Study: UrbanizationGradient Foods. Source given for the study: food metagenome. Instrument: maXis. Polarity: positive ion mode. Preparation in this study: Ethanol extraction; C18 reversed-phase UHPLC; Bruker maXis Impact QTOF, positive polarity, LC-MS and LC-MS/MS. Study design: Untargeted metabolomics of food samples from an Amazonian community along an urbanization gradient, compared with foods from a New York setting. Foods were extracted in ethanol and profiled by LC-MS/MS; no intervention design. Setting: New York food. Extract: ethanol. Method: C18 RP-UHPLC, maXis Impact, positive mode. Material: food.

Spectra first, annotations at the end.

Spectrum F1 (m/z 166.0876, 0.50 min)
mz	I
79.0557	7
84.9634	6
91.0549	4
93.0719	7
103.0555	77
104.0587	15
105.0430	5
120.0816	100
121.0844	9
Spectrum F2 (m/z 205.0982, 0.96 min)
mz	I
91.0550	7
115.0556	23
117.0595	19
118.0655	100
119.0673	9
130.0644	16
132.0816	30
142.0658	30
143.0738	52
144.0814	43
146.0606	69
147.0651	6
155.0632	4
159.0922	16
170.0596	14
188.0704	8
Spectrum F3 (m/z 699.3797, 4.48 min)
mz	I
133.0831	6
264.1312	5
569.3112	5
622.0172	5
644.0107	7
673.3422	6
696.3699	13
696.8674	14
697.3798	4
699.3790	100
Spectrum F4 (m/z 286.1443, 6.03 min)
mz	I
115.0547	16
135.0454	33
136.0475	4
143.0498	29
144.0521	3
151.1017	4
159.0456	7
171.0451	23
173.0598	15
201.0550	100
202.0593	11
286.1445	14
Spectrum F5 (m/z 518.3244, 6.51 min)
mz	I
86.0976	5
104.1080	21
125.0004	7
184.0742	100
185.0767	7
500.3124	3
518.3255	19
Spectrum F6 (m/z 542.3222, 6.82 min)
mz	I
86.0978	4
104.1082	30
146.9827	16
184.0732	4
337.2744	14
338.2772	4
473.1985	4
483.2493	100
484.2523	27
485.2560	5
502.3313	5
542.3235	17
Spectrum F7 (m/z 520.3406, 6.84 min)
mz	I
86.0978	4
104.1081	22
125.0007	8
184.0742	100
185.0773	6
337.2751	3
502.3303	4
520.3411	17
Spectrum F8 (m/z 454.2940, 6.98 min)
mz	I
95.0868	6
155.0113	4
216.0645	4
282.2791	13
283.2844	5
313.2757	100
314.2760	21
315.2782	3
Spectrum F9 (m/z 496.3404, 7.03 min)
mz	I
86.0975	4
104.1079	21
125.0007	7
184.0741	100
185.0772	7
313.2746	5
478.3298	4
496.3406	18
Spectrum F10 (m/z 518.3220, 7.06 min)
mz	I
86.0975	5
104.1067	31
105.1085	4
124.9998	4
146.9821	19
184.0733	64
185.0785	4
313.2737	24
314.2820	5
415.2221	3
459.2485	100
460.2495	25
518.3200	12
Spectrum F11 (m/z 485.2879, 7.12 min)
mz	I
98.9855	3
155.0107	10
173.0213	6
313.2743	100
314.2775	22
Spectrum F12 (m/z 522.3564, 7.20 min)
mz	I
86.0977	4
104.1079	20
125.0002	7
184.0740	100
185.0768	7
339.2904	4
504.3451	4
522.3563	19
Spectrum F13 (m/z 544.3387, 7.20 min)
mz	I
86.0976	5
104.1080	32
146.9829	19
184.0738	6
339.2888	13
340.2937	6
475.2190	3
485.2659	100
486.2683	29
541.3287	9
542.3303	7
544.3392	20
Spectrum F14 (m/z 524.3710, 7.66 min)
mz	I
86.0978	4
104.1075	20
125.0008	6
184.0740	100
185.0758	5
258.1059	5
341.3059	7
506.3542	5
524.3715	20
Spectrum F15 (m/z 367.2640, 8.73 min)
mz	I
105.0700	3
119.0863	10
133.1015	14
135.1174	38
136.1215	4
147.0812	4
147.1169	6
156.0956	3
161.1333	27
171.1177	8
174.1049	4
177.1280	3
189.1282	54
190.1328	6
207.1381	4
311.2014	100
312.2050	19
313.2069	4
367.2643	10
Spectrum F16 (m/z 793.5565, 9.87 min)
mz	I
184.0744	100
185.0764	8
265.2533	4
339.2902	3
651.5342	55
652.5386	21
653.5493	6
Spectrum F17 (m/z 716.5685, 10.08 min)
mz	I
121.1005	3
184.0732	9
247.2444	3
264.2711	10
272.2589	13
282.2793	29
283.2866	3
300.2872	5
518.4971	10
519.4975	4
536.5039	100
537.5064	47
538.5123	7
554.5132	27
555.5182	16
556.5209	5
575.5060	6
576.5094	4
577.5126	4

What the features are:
F1 (166.0876): Phenylalanine, C9H11NO2, [M+H]+, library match (level 2). SMILES NC(Cc1ccccc1)C(=O)O.
Assigned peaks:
- 120.0816: C8H10N+ phenylalanine immonium
- 103.0555: C8H7+ (CH5NO2 lost)
- 91.0549: C7H7+ benzyl/tropylium
- 79.0557: C6H7+ (C3H5NO2 lost)
F2 (205.0982): Tryptophan, C11H12N2O2, [M+H]+, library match (level 2). SMILES NC(Cc1c[nH]c2ccccc12)C(=O)O.
Assigned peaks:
- 159.0922: C10H11N2+ tryptophan immonium
- 146.0606: C9H8NO+ (C2H5NO lost)
- 144.0814: C10H10N+ (CH3NO2 lost)
- 143.0738: C10H9N+•
- 142.0658: C10H8N+ (CH5NO2 lost)
- 132.0816: C9H10N+ (C2H3NO2 lost)
- 118.0655: C8H8N+ (C3H5NO2 lost)
- 115.0556: C9H7+ (C2H6N2O2 lost)
- 91.0550: C7H7+ (C4H6N2O2 lost)
F3 (699.3797): No confident match or formula.
F4 (286.1443): [M+H]+, C17H19NO3, O=C(C=CC=Cc1ccc2c(c1)OCO2)N1CCCCC1, Piperine [level 2].
Assigned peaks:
- 286.1445: precursor
- 201.0550: C12H9O3+ (C5H11N lost)
- 173.0598: C11H9O2+ (C6H11NO lost)
- 171.0451: C11H7O2+ (C6H13NO lost)
- 159.0456: C10H7O2+ (C7H13NO lost)
- 143.0498: C10H7O+ (C7H13NO2 lost)
- 135.0454: C8H7O2+ (C9H13NO lost)
- 115.0547: C9H7+ (C8H13NO3 lost)
F5 (518.3244): [M+H]+ of LPC 18:3, C26H48NO7P (rule-based lipid annotation).
Assigned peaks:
- 518.3255: precursor
- 184.0742: C5H15NO4P+
- 125.0004: C2H6O4P+
- 104.1080: C5H14NO+
- 86.0976: C5H12N+
F6 (542.3222): Likely formula C26H50NO7P ([M+Na]+, ion C26H50NNaO7P+).
Assigned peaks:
- 483.2493: C23H41NaO7P+ (C3H9N lost)
- 146.9827: C2H5NaO4P+
- 104.1082: C5H14NO+
F7 (520.3406): Fragments are those of a lysophosphatidylcholine. Mass fits LPC 18:2, C26H50NO7P, as [M+H]+.
Assigned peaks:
- 520.3411: precursor
- 184.0742: C5H15NO4P+
- 125.0007: C2H6O4P+
- 104.1081: C5H14NO+
- 86.0978: C5H12N+
F8 (454.2940): [M+H]+ of LPE 16:0, C21H44NO7P (rule-based lipid annotation).
Assigned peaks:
- 313.2757: C19H37O3+ (C2H8NO4P lost)
- 282.2791: C18H36NO+ (C3H9O6P lost)
- 216.0645: C5H15NO6P+
- 155.0113: C3H8O5P+
- 95.0868: C7H11+
F9 (496.3404): Lipid: LPC 16:0 (C24H50NO7P, [M+H]+). The spectrum gives chain length, not branching or attachment site.
Assigned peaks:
- 496.3406: precursor
- 478.3298: C24H49NO6P+ (H2O lost)
- 313.2746: C19H37O3+ (C5H14NO4P lost)
- 184.0741: C5H15NO4P+
- 125.0007: C2H6O4P+
- 104.1079: C5H14NO+
F10 (518.3220): Tentative: LPC 16:0 (C24H50NO7P, [M+Na]+).
Assigned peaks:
- 518.3200: precursor
- 459.2485: C21H41NaO7P+ (C3H9N lost)
- 415.2221: C19H37NaO6P+ (C5H13NO lost)
- 313.2737: C19H37O3+
- 146.9821: C2H5NaO4P+
- 104.1067: C5H14NO+
- 86.0975: C5H12N+
F11 (485.2879): C22H45O9P, seen as [M+H]+: LPG 16:0.
Assigned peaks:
- 313.2743: C19H37O3+ (C3H9O6P lost)
- 173.0213: C3H10O6P+
- 155.0107: C3H8O5P+
F12 (522.3564): Lipid: LPC 18:1 (C26H52NO7P, [M+H]+).
Assigned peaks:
- 522.3563: precursor
- 504.3451: C26H51NO6P+ (H2O lost)
- 339.2904: C21H39O3+ (C5H14NO4P lost)
- 184.0740: C5H15NO4P+
- 125.0002: C2H6O4P+
- 104.1079: C5H14NO+
F13 (544.3387): Likely formula C26H52NO7P ([M+Na]+, ion C26H52NNaO7P+). Likely class: Glycerophospholipids.
Assigned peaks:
- 544.3392: precursor
- 485.2659: C23H43NaO7P+ (C3H9N lost)
- 339.2888: C19H40NaO3+
- 146.9829: C2H5NaO4P+
- 104.1080: C5H14NO+
- 86.0976: C5H12N+
F14 (524.3710): LPC 18:0, C26H54NO7P, [M+H]+; lysophosphatidylcholine by its class-specific fragments.
Assigned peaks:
- 524.3715: precursor
- 341.3059: C21H41O3+ (C5H14NO4P lost)
- 184.0740: C5H15NO4P+
- 125.0008: C2H6O4P+
- 104.1075: C5H14NO+
- 86.0978: C5H12N+
F15 (367.2640): Composition C25H35O2+; not identified further.
Assigned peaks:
- 367.2643: precursor
- 311.2014: C21H27O2+ (C4H8 lost)
- 189.1282: C13H17O+ (C12H18O lost)
- 171.1177: C13H15+ (C12H20O2 lost)
- 161.1333: C12H17+
- 147.1169: C11H15+
- 147.0812: C10H11O+
- 135.1174: C10H15+
- 133.1015: C10H13+
- 119.0863: C9H11+
F16 (793.5565): No annotation.
F17 (716.5685): Likely formula C40H77NO9 ([M+H]+, ion C40H78NO9+).
Assigned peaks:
- 575.5060: C37H67O4+ (C3H11NO5 lost)
- 555.5182: C38H67O2+ (C2H11NO7 lost)
- 554.5132: C38H66O2+•
- 536.5039: C34H66NO3+ (C6H12O6 lost)
- 518.4971: C34H64NO2+ (C6H14O7 lost)
- 282.2793: C18H36NO+
- 272.2589: C16H34NO2+
- 264.2711: C18H34N+
